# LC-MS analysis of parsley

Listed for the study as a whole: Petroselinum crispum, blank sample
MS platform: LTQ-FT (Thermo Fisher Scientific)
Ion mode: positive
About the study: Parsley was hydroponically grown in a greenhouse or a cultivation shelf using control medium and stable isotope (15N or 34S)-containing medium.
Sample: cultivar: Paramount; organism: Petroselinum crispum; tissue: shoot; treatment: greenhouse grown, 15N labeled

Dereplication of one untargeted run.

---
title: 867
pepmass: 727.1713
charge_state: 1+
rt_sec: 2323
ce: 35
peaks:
  566.122: 53
  565.119: 160  # C25H25O15+ (C6H10O5 lost)
  547.108: 59  # C25H23O14+ (C6H12O6 lost)
  481.124: 39
  480.121: 221
  479.118: 801  # C22H23O12+
  359.076: 62  # C18H15O8+
  318.068: 195
  317.065: 1000  # C16H13O7+
Result: Ion C31H35O20+, likely [M+H]+ of C31H34O20; structure open. Likely class: Flavonoids. Confidence 0.95.
Structure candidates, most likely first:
- COc1cc(-c2oc3cc(OC4OC(CO)C(O)C(O)C4O)cc(O)c3c(=O)c2OC2OC(COC(=O)CC(=O)O)C(O)C(O)C2O)ccc1O as [M+H]+ (in silico), p=9%
- COc1cc(-c2[o+]c3cc(O)cc(OC4OC(COC(=O)CC(=O)O)C(O)C(O)C4O)c3cc2OC2OC(CO)C(O)C(O)C2O)cc(O)c1O as [M]+, p=4%
- none of these, p=87%

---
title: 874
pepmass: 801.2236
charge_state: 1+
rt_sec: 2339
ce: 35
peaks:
  302.073: 268
  301.070: 1000  # C16H13O6+
  286.046: 63
  258.052: 20
Result: Ion C38H41O19+, likely [M]+ of C38H41O19; structure open. Likely class: Flavonoids. Confidence 0.94.
Structure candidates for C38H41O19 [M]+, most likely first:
- COc1cc(C=CC(=O)OCC2OC(Oc3cc4c(OC5OC(CO)C(O)C(O)C5O)cc(O)cc4[o+]c3-c3ccc(O)c(OC)c3)C(O)C(O)C2O)ccc1O (in silico), p=8%
- COc1cc(C=CC(=O)OCC2OC(OCC3OC(Oc4cc5c(O)cc(O)cc5[o+]c4-c4ccc(O)c(OC)c4)C(O)C(O)C3O)C(O)C(O)C2O)ccc1O (in silico), p=3%
- none of these, p=89%

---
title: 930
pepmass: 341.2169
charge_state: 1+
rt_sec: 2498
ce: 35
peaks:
  265.164: 135  # C12H25O6+ (C3H8O2 lost)
  253.165: 441  # C11H25O6+ (C4H8O2 lost)
  235.154: 147  # C11H23O5+ (C4H10O3 lost)
  221.138: 233  # C10H21O5+ (C5H12O3 lost)
  207.065: 46
  191.128: 148  # C9H19O4+ (C6H14O4 lost)
  177.112: 295  # C8H17O4+ (C7H16O4 lost)
  147.102: 1000  # C7H15O3+ (C8H18O5 lost)
  144.076: 24
  135.091: 20
  133.086: 139  # C6H13O3+
  103.075: 66  # C5H11O2+
  88.920: 23
  85.066: 32
Result: Ion C15H33O8+, likely [M+H]+ of C15H32O8; structure open. Confidence 0.97.
Structure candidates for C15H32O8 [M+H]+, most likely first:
- COCCOCCOCCOCCOCCOCCOCCO, p=49%
- none of these, p=51%

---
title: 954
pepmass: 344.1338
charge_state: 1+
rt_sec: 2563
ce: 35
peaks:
  255.069: 114
  223.097: 1000  # C12H15O4+ (C3H7NO4 lost)
Result: Ion formula C15H22NO8+; adduct and structure open. Confidence 0.99.

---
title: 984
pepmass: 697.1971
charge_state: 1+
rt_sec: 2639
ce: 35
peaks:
  565.157: 1000  # C26H29O14+ (C5H8O4 lost)
  526.193: 21
  433.113: 313  # C21H21O10+
  403.103: 111  # C20H19O9+
  271.060: 433  # C15H11O5+
Result: Ion C31H37O18+, likely [M+H]+ of C31H36O18; structure open. Confidence 0.96.

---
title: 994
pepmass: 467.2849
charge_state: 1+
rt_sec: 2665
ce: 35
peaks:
  399.260: 27
  399.215: 36
  381.042: 74
  334.848: 90
  305.232: 1000  # C16H33O5+ (C6H10O5 lost)
  295.096: 56
  287.222: 335  # C16H31O4+ (C6H12O6 lost)
  281.207: 33
  281.145: 26
  269.211: 171  # C16H29O3+ (C6H14O7 lost)
  219.966: 34
  185.814: 26
  185.218: 35
  138.869: 29
Result: Ion formula C22H43O10+; adduct and structure open. Confidence 0.94.

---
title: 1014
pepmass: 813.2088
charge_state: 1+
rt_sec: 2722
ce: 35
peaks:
  729.256: 22
  714.932: 21
  690.669: 39
  651.157: 837  # C29H31O17+ (C6H10O5 lost)
  552.533: 38
  526.225: 125
  519.114: 1000  # C24H23O13+
  447.053: 22
  433.115: 25
  409.288: 44
  381.058: 32
  334.872: 53
  326.063: 23
  271.060: 254  # C15H11O5+
  265.959: 22
Result: Ion formula C35H41O22+; adduct and structure open. Confidence 0.97.

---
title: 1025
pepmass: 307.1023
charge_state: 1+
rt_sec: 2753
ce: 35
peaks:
  289.253: 51
  289.181: 33
  289.092: 327  # C12H17O8+ (H2O lost)
  271.244: 21
  271.081: 264  # C12H15O7+ (2 H2O lost)
  253.071: 36
  221.154: 113
  205.071: 1000  # C8H13O6+ (C4H6O3 lost)
  200.974: 21
  187.060: 260  # C8H11O5+ (C4H8O4 lost)
  145.050: 49  # C6H9O4+ (C6H10O5 lost)
  127.039: 67  # C6H7O3+ (C6H12O6 lost)
Result: Ion formula C12H19O9+; adduct and structure open. Confidence 0.97.

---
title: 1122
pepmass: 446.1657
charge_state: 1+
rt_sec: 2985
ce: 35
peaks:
  442.195: 21
  442.102: 23
  429.270: 96
  429.137: 27
  427.100: 22
  417.149: 30
  409.277: 47
  393.119: 236  # C19H21O9+ (2 H2O + NH3 lost)
  375.108: 97  # C19H19O8+ (H9NO3 lost)
  314.210: 29
  289.107: 244  # C16H17O5+ (C3H11NO6 lost)
  289.087: 22
  271.097: 50  # C16H15O4+ (C3H13NO7 lost)
  266.088: 115  # C9H16NO8+ (C10H12O3 lost)
  261.956: 23
  247.097: 142  # C14H15O4+ (C5H13NO7 lost)
  221.160: 27
  205.086: 173  # C12H13O3+
  202.078: 26
  193.105: 26
  193.069: 22
  181.086: 1000  # C10H13O3+
  180.936: 27
  177.944: 21
  153.055: 61  # C8H9O3+
  149.060: 51  # C9H9O2+
  140.896: 27
  140.887: 21
Result: Ion C19H28NO11+, likely [M+NH4]+ of C19H24O11; structure open. Confidence 0.94.

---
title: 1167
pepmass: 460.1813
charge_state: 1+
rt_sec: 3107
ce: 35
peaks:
  444.106: 37
  444.004: 34
  443.862: 36
  443.807: 43
  443.157: 146  # C20H27O11+ (NH3 lost)
  425.290: 37
  425.190: 38
  425.145: 266  # C20H25O10+ (H2O + NH3 lost)
  407.208: 35
  406.999: 41
  406.698: 37
  380.373: 40
  321.134: 90  # C17H21O6+ (C3H9NO5 lost)
  303.240: 32
  303.123: 816  # C17H19O5+ (C3H11NO6 lost)
  303.056: 33
  302.988: 34
  294.282: 46
  294.215: 36
  285.112: 135  # C17H17O4+ (C3H13NO7 lost)
  261.113: 1000  # C15H17O4+ (C5H13NO7 lost)
  261.046: 63  # C6H13O11+ (C14H17N lost)
  239.912: 49
  239.893: 60
  239.832: 34
  219.102: 697  # C13H15O3+
  219.080: 46  # C16H11O+
  219.071: 48
  195.156: 37
  195.102: 684  # C11H15O3+
  189.040: 86  # C7H9O6+
  165.073: 53
  159.883: 32
  159.871: 33
  158.043: 30
  158.035: 41
Result: Best ion formula, uncertain: C20H30NO11+. Confidence 0.81.

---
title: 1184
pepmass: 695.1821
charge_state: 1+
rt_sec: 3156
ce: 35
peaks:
  610.188: 29
  609.184: 91  # C28H33O15+ (C3H2O3 lost)
  564.145: 125
  563.142: 437  # C26H27O14+ (C5H8O4 lost)
  545.132: 20
  519.152: 37
  477.141: 84  # C23H25O11+
  316.090: 158
  315.087: 1000  # C17H15O6+
  299.056: 63  # C16H11O6+
Result: Ion formula C31H35O18+; adduct and structure open. Confidence 0.99.

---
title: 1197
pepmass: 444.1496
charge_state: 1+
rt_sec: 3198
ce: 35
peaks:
  442.027: 50
  442.009: 49
  432.689: 41
  432.499: 33
  427.254: 112
  427.126: 249
  409.371: 34
  409.270: 76
  406.921: 35
  391.103: 1000  # C19H19O9+ (2 H2O + NH3 lost)
  374.709: 53
  374.665: 35
  373.093: 320  # C19H17O8+ (H9NO3 lost)
  327.834: 49
  305.102: 214  # C16H17O6+ (C3H9NO5 lost)
  287.092: 772  # C16H15O5+ (C3H11NO6 lost)
  269.081: 201  # C16H13O4+ (C3H13NO7 lost)
  265.833: 42
  265.722: 39
  264.941: 36
  256.981: 61
  245.081: 409  # C14H13O4+ (C5H13NO7 lost)
  244.114: 43
  244.052: 32
  231.051: 188  # C9H11O7+
  230.950: 40
  221.081: 130  # C12H13O4+
  221.018: 47
  206.261: 36
  203.071: 209  # C12H11O3+
  203.043: 42
  189.040: 191  # C7H9O6+
  187.852: 45
  179.134: 36
  179.105: 42
  125.897: 46
Result: Ion C19H26NO11+, likely [M+NH4]+ of C19H22O11; structure open. Confidence 0.88.

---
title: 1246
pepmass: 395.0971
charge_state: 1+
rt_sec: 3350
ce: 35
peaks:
  377.086: 83  # C18H17O9+ (H2O lost)
  292.090: 26
  291.086: 260  # C15H15O6+ (C3H4O4 lost)
  231.065: 25
  213.039: 21
  165.055: 40
  148.047: 65
  147.044: 1000  # C9H7O2+
Result: Ion formula C18H19O10+; adduct and structure open. Likely class: Cinnamic acids and derivatives. Confidence 0.99.

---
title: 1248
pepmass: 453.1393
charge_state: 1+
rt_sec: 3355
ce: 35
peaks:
  435.130: 58  # C21H23O10+ (H2O lost)
  409.274: 24
  381.049: 37
  351.108: 109  # C17H19O8+ (C4H6O3 lost)
  309.097: 356  # C15H17O7+ (C6H8O4 lost)
  291.087: 1000  # C15H15O6+ (C6H10O5 lost)
  289.091: 79  # C12H17O8+ (C9H8O3 lost)
  271.081: 78  # C12H15O7+ (C9H10O4 lost)
  255.066: 41  # C15H11O4+ (C6H14O7 lost)
  165.055: 34
  147.044: 289  # C9H7O2+
Result: Ion formula C21H25O11+; adduct and structure open. Confidence 0.99.

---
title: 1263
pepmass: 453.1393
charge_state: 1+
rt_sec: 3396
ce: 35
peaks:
  436.133: 35
  435.128: 65  # C21H23O10+ (H2O lost)
  417.117: 44  # C21H21O9+ (2 H2O lost)
  352.110: 154
  351.107: 451  # C17H19O8+ (C4H6O3 lost)
  333.096: 31
  310.100: 83
  309.096: 252  # C15H17O7+ (C6H8O4 lost)
  292.089: 303
  291.086: 1000  # C15H15O6+ (C6H10O5 lost)
  289.091: 49  # C12H17O8+ (C9H8O3 lost)
  273.075: 50  # C15H13O5+ (C6H12O6 lost)
  272.084: 34
  271.081: 165  # C12H15O7+ (C9H10O4 lost)
  256.068: 34
  255.065: 121  # C15H11O4+ (C6H14O7 lost)
  253.070: 27
  231.065: 59  # C13H11O4+
  187.060: 30
  148.047: 145
  147.044: 503  # C9H7O2+
Result: Ion formula C21H25O11+; adduct and structure open. Confidence 0.99.

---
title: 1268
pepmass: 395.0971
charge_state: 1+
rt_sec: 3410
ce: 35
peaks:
  377.087: 71  # C18H17O9+ (H2O lost)
  292.090: 22
  291.086: 252  # C15H15O6+ (C3H4O4 lost)
  231.065: 62  # C13H11O4+ (C5H8O6 lost)
  165.055: 37
  148.047: 55
  147.044: 1000  # C9H7O2+
Result: Ion formula C18H19O10+; adduct and structure open. Likely class: Cinnamic acids and derivatives. Confidence 0.99.

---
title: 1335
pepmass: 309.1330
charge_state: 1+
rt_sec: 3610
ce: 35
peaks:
  273.112: 27
  263.128: 50  # C15H19O4+ (CH2O2 lost)
  255.102: 24
  245.118: 60  # C15H17O3+ (CH2O2 + H2O lost)
  229.122: 54  # C15H17O2+ (CH4O4 lost)
  227.107: 48  # C15H15O2+ (CH6O4 lost)
  217.122: 78  # C14H17O2+ (C2H4O4 lost)
  213.091: 1000  # C14H13O2+ (C2H8O4 lost)
  203.107: 300  # C13H15O2+ (C3H6O4 lost)
  199.112: 50  # C14H15O+ (C2H6O5 lost)
Result: Ion C16H21O6+, likely [M+H]+ of C16H20O6; structure open. Confidence 0.88.

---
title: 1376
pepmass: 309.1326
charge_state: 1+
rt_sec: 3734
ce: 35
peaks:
  273.113: 25
  263.128: 46  # C15H19O4+ (CH2O2 lost)
  245.117: 55  # C15H17O3+ (CH2O2 + H2O lost)
  229.122: 53  # C15H17O2+ (CH4O4 lost)
  227.107: 40  # C15H15O2+ (CH6O4 lost)
  217.122: 64  # C14H17O2+ (C2H4O4 lost)
  215.056: 20
  213.091: 1000  # C14H13O2+ (C2H8O4 lost)
  203.107: 283  # C13H15O2+ (C3H6O4 lost)
  199.112: 52  # C14H15O+ (C2H6O5 lost)
Result: Ion C16H21O6+, likely [M+H]+ of C16H20O6; structure open. Confidence 0.88.
